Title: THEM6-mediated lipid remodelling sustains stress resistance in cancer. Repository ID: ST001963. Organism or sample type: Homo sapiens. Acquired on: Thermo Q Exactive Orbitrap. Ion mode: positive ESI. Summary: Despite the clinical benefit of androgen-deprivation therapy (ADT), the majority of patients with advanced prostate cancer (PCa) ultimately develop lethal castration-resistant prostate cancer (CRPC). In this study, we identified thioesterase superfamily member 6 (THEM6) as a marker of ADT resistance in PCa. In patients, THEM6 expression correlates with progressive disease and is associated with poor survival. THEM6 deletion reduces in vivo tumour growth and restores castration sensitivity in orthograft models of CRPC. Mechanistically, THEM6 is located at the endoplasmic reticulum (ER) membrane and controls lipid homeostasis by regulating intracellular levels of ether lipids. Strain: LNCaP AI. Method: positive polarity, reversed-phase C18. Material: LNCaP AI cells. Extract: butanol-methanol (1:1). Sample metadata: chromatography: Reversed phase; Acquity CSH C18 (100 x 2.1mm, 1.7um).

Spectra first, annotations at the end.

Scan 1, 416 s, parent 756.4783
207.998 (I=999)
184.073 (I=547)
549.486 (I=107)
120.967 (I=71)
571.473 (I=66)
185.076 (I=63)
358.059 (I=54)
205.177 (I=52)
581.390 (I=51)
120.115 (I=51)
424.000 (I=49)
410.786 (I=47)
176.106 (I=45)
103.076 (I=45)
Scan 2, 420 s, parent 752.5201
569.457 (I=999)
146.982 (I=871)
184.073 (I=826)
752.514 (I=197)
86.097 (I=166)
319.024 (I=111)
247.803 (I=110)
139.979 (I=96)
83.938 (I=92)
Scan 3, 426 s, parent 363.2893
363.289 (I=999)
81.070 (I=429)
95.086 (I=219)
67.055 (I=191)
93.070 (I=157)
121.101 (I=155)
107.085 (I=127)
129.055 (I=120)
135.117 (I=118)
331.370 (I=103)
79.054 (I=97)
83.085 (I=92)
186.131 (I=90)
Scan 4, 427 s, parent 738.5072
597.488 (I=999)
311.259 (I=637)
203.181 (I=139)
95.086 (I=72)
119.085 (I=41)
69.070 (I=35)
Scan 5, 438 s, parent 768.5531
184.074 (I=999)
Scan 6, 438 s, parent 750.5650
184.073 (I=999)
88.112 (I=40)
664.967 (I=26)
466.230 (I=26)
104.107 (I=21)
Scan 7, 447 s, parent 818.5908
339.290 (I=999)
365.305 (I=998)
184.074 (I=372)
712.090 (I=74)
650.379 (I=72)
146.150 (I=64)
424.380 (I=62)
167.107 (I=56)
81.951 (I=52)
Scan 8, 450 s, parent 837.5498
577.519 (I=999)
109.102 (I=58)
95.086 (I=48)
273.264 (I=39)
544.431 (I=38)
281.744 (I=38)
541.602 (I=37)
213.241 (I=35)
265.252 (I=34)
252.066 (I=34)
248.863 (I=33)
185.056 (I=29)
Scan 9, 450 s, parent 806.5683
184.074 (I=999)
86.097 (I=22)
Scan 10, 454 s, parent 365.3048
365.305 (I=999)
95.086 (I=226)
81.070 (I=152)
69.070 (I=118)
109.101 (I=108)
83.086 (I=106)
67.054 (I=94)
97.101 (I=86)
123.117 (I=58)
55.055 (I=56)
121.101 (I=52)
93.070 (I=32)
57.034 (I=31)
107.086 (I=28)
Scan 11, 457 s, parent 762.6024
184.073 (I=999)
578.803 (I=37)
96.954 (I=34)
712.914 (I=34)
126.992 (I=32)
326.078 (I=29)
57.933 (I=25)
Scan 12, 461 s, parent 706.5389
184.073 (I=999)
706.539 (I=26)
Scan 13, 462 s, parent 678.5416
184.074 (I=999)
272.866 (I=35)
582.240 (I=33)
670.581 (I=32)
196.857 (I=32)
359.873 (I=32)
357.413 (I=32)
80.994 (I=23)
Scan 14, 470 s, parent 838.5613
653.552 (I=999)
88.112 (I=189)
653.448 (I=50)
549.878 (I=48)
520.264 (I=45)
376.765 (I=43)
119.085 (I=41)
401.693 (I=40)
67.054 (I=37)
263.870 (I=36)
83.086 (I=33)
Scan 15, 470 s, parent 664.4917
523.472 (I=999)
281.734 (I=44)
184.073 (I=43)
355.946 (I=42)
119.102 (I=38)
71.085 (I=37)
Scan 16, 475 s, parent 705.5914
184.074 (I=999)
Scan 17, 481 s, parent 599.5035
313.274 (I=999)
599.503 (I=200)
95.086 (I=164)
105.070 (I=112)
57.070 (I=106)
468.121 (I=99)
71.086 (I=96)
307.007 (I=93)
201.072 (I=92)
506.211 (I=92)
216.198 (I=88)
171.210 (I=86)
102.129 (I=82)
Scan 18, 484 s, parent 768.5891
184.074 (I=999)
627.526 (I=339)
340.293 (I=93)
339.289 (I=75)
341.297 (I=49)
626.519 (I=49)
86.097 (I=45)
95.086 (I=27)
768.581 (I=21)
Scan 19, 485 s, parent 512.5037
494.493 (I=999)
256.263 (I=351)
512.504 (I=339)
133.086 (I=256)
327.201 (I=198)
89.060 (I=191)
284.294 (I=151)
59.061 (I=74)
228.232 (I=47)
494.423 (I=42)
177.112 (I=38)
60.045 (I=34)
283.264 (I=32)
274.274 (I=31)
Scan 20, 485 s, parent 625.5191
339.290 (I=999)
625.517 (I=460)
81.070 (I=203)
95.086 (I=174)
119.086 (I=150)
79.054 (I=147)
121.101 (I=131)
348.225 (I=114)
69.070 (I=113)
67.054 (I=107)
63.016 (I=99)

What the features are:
1 (756.4783): Likely formula C38H72NO10P ([M+Na]+, ion C38H72NNaO10P+). Class: Glycerophospholipids.
2 (752.5201): Likely formula C40H76NO8P ([M+Na]+, ion C40H76NNaO8P+). Class: Glycerophospholipids.
3 (363.2893): Tentative composition C23H39O3+.
4 (738.5072): Level 3: PE 36:5 | C41H72NO8P | [M+H]+.
5 (768.5531): Likely formula C43H78NO8P ([M+H]+, ion C43H79NO8P+). Class: Glycerophospholipids.
6 (750.5650): Composition C40H81NO9P+; not identified further. Class: Glycerophospholipids.
7 (818.5908): Composition C44H85NO10P+; not identified further. Class: Glycerophospholipids.
8 (837.5498): Likely formula C43H81O13P ([M+H]+, ion C43H82O13P+). Class: Glycerophospholipids.
9 (806.5683): [M+H]+ of PC 38:6, C46H80NO8P.
10 (365.3048): Tentative composition C23H41O3+. Possibly formed in the source.
11 (762.6024): Fragments are those of a phosphatidylcholine. Mass fits PC 34:0, C42H84NO8P, as [M+H]+.
12 (706.5389): [M+H]+ of PC 30:0, C38H76NO8P.
13 (678.5416): Lipid: PC O-29:0 (C37H76NO7P, [M+H]+).
14 (838.5613): PS 40:5, C46H80NO10P, [M+H]+; phosphatidylserine by its class-specific fragments.
15 (664.4917): Level 3: PE 30:0 | C35H70NO8P | [M+H]+.
16 (705.5914): Composition C39H82N2O6P+; not identified further. Class: Sphingolipids.
17 (599.5035): Composition C37H68NaO4+; not identified further. Another ion of the same compound would help confirm this.
18 (768.5891): ether phosphatidylcholine; PC O-36:4; C44H82NO7P; [M+H]+. Only the total of carbons and double bonds is known.
19 (512.5037): [M+H]+ of Cer 32:0;O2, C32H65NO3.
20 (625.5191): Composition C39H70NaO4+; not identified further. Another ion of the same compound would help confirm this.
